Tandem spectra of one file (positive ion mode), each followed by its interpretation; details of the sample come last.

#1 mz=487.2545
strong (>30%): 127.039 [C6H7O3+] 203.179 [C15H23+] 221.190 [C15H25O+]
medium (5-30%): 85.029 [C4H5O2+] 95.086 [C7H11+] 105.018 [C3H5O4+] 109.029 [C6H5O2+] 109.101 [C8H13+] 121.101 [C9H13+] 137.132 [C10H17+] 145.049 [C6H9O4+] 159.029 [C6H7O5+] 177.164 [C13H21+] 239.200 [C15H27O2+]
What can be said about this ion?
Ion formula C24H39O10+; adduct and structure open. Elutes at 6.5 min.

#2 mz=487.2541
strong (>30%): 203.179 [C15H23+] 221.190 [C15H25O+]
medium (5-30%): 85.029 [C4H5O2+] 85.065 [C5H9O+] 95.086 [C7H11+] 105.018 [C3H5O4+] 109.029 [C6H5O2+] 127.039 [C6H7O3+] 137.133 [C10H17+] 145.049 [C6H9O4+] 147.116 [C11H15+] 177.164 [C13H21+] 231.049 [C9H11O7+] 239.200 [C15H27O2+]
Best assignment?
Ion formula C24H39O10+; adduct and structure open. Elutes at 6.5 min.

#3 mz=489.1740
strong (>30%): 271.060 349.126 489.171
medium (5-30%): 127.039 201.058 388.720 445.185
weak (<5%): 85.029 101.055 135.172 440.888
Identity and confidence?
Not annotated. Elutes at 6.5 min.

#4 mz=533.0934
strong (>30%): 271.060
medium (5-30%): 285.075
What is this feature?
No confident match or formula. Elutes at 6.5 min.

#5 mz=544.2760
strong (>30%): 85.029 [C4H5O2+] 105.018 [C3H5O4+] 127.039 [C6H7O3+] 145.049 [C6H9O4+]
medium (5-30%): 69.034 [C4H5O+] 81.034 [C5H5O+] 87.008 [C3H3O3+] 91.055 [C7H7+] 93.070 [C7H9+] 97.029 [C5H5O2+] 109.029 [C6H5O2+] 121.065 [C8H9O+] 159.029 [C6H7O5+] 231.050 [C9H11O7+]
Identity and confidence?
Ion C26H42NO11+, likely [M+NH4]+ of C26H38O11; structure open. Elutes at 6.5 min.

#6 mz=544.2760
strong (>30%): 85.029 [C4H5O2+] 105.018 [C3H5O4+] 127.039 [C6H7O3+] 145.049 [C6H9O4+] 159.029 [C6H7O5+] 231.050 [C9H11O7+]
medium (5-30%): 81.034 [C5H5O+] 87.008 [C3H3O3+] 93.070 [C7H9+] 97.029 [C5H5O2+] 99.045 [C5H7O2+] 109.029 [C6H5O2+] 121.065 [C8H9O+] 243.174 [C17H23O+]
Which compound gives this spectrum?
Ion C26H42NO11+, likely [M+NH4]+ of C26H38O11; structure open. Elutes at 6.6 min.

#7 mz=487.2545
strong (>30%): 203.179 [C15H23+] 221.190 [C15H25O+]
medium (5-30%): 85.065 [C5H9O+] 95.086 [C7H11+] 107.086 [C8H11+] 109.101 [C8H13+] 121.101 [C9H13+] 127.039 [C6H7O3+] 133.101 [C10H13+] 137.132 [C10H17+] 147.116 [C11H15+] 175.148 [C13H19+] 177.163 [C13H21+] 239.199 [C15H27O2+]
What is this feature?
Ion formula C24H39O10+; adduct and structure open. Elutes at 6.6 min.

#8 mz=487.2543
strong (>30%): 203.179 [C15H23+] 221.190 [C15H25O+]
medium (5-30%): 85.065 [C5H9O+] 95.086 [C7H11+] 109.101 [C8H13+] 121.101 [C9H13+] 127.039 [C6H7O3+] 137.133 [C10H17+] 147.117 [C11H15+] 161.132 [C12H17+] 163.148 [C12H19+] 175.149 [C13H19+] 177.163 [C13H21+] 239.201 [C15H27O2+]
Best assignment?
Ion formula C24H39O10+; adduct and structure open. Elutes at 6.6 min.

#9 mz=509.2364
strong (>30%): 289.052 [C9H14NaO9+] 509.235 [precursor]
medium (5-30%): 245.063 [C8H14NaO7+] 287.036 [C9H12NaO9+] 465.247 [C23H38NaO8+ (loss of CO2)]
weak (<5%): 151.941 317.310 449.369
Annotation?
Ion C24H38NaO10+, likely [M+Na]+ of C24H38O10; structure open. Elutes at 6.6 min.

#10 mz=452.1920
strong (>30%): 85.029 [C4H5O2+] 105.018 [C3H5O4+] 109.029 [C6H5O2+] 127.039 [C6H7O3+] 145.049 [C6H9O4+] 231.050 [C9H11O7+]
medium (5-30%): 69.034 [C4H5O+] 81.034 [C5H5O+] 87.008 [C3H3O3+] 97.029 [C5H5O2+] 99.044 [C5H7O2+] 147.029 [C5H7O5+] 159.029 [C6H7O5+] 189.040 [C7H9O6+]
Identity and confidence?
Ion C22H30NO9+, likely [M+NH4]+ of C22H26O9; structure open. Elutes at 6.7 min.

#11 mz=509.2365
strong (>30%): 509.235 [precursor]
medium (5-30%): 287.037 [C9H12NaO9+] 289.053 [C9H14NaO9+] 334.936 334.980 465.245 [C23H38NaO8+ (loss of CO2)] 491.221
weak (<5%): 51.018 80.090 82.903 197.040
Best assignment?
Ion C24H38NaO10+, likely [M+Na]+ of C24H38O10; structure open. Elutes at 6.7 min.

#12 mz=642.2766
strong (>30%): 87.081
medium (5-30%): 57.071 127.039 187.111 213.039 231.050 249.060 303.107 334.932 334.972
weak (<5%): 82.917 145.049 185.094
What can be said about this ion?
No annotation. Elutes at 6.7 min.

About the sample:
Source: Leucanthemum
Instrument: Orbitrap Fusion
Sample metadata: setting: botanical garden, adult live plants; material: flower
Study: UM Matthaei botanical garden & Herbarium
